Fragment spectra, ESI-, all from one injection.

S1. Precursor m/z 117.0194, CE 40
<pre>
58.935  0.03
59.014  0.09 [C2H3O2- loss of C2H2O2]
73.030  1.00 [C3H5O2- loss of CO2]
93.061  0.03
99.009  0.09 [C4H3O3- loss of H2O]
99.926  0.24
117.019  0.31 [C4H5O4- (precursor)]
</pre>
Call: The ion is C4H5O4-. Estimated probability 1.00. Eluted at 4.5 min.

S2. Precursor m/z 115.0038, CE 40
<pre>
68.996  0.07
71.014  1.00 [C3H3O2- loss of CO2]
71.050  0.11
72.046  0.14
74.025  0.48
98.025  0.10
</pre>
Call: The ion is C4H3O4-. Estimated probability 1.00. Eluted at 8.0 min.

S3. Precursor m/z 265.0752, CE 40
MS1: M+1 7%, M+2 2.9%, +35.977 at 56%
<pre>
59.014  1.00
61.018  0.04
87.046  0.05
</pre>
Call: Unassigned. Eluted at 1.9 min.

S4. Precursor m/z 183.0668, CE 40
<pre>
57.035  1.00 [C3H5O- loss of C6H6O3]
59.014  0.20 [C2H3O2- loss of C7H8O2]
69.035  0.06 [C4H5O- loss of C5H6O3]
78.919  0.05
80.917  0.04
85.066  0.03
97.066  0.04
111.082  0.04
113.061  0.05 [C6H9O2- loss of C3H2O2]
121.066  0.04 [C8H9O- loss of CH2O3]
123.045  0.03
123.082  0.15
125.061  0.02
137.096  0.02
139.077  0.09 [C8H11O2- loss of CO2]
139.113  0.58
141.093  0.20
165.092  0.06
183.067  0.06 [C9H11O4- (precursor)]
</pre>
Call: The ion is C9H11O4-. Estimated probability 0.97. Eluted at 5.7 min.

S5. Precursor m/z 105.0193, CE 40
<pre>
72.993  0.29 [C2HO3- loss of CH4O]
75.009  0.23 [C2H3O3- loss of CH2O]
105.019  1.00 [C3H5O4- (precursor)]
</pre>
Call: The ion is C3H5O4-. Estimated probability 1.00. Eluted at 1.9 min.

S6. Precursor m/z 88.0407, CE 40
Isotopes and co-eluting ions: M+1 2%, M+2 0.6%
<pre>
71.014  0.01 [C3H3O2- loss of NH3]
78.876  0.01
88.041  1.00 [C3H6NO2- (precursor)]
</pre>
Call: The ion is C3H6NO2-. Possibly formed in the source. Estimated probability 0.92. Eluted at 2.3 min.

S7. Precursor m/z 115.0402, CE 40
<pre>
71.014  1.00 [C3H3O2- loss of C2H4O]
71.050  0.26 [C4H7O- loss of CO2]
97.066  0.10
115.040  0.23 [C5H7O3- (precursor)]
</pre>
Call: The ion is C5H7O3-. Estimated probability 0.99. Eluted at 3.8 min.

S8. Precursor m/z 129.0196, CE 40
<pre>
53.928  0.05
57.034  0.58 [C3H5O- loss of C2O3]
59.014  1.00 [C2H3O2- loss of C3H2O2]
71.014  0.06 [C3H3O2- loss of C2H2O2]
85.030  0.34 [C4H5O2- loss of CO2]
85.066  0.64
96.923  0.05
111.045  0.63
129.020  0.18 [C5H5O4- (precursor)]
</pre>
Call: Ion C5H5O4-, likely [M-H]- of C5H6O4; structure open. Estimated probability 0.97. Eluted at 6.8 min.
Ranked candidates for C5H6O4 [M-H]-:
- 0.46 Itaconic acid, C=C(CC(=O)O)C(=O)O
- 0.09 Acetylpyruvic acid, CC(=O)CC(=O)C(=O)O
- 0.04 3-hydroxy-3-methyloxolane-2,5-dione, CC1(O)CC(=O)OC1=O
- 0.04 O=C1CCC(C(=O)O)O1
- 0.37 none of these

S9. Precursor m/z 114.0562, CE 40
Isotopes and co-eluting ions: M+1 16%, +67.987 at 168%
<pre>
71.014  0.06 [C3H3O2- loss of C2H5N]
71.050  0.03 [C4H7O- loss of HNCO]
114.056  1.00 [C5H8NO2- (precursor)]
</pre>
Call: Ion C5H8NO2-, likely [M-H]- of C5H9NO2; structure open. Estimated probability 0.93. Eluted at 3.9 min.

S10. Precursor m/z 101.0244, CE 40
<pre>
57.034  0.47 [C3H5O- loss of CO2]
58.030  0.35
59.014  1.00 [C2H3O2- loss of C2H2O]
60.017  0.68
62.070  0.35
73.030  0.67 [C3H5O2- loss of CO]
101.025  0.52 [C4H5O3- (precursor)]
</pre>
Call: The ion is C4H5O3-. Estimated probability 1.00. Eluted at 2.3 min.

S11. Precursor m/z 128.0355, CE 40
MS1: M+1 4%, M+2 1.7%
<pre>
82.030  0.02 [C4H4NO- loss of CH2O2]
85.005  0.02
100.041  0.02 [C4H6NO2- loss of CO]
128.036  1.00 [C5H6NO3- (precursor)]
</pre>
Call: The ion is C5H6NO3-. Estimated probability 1.00. Eluted at 2.3 min.

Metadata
Species: Mus musculus
Instrument: Thermo Q Exactive Plus Orbitrap
Sample metadata: genotype: wild type; material: bone marrow-derived macrophages; treatment: untreated; chromatography: HILIC; XBridge Amide (100 x 4.6mm, 3.5um)
Title: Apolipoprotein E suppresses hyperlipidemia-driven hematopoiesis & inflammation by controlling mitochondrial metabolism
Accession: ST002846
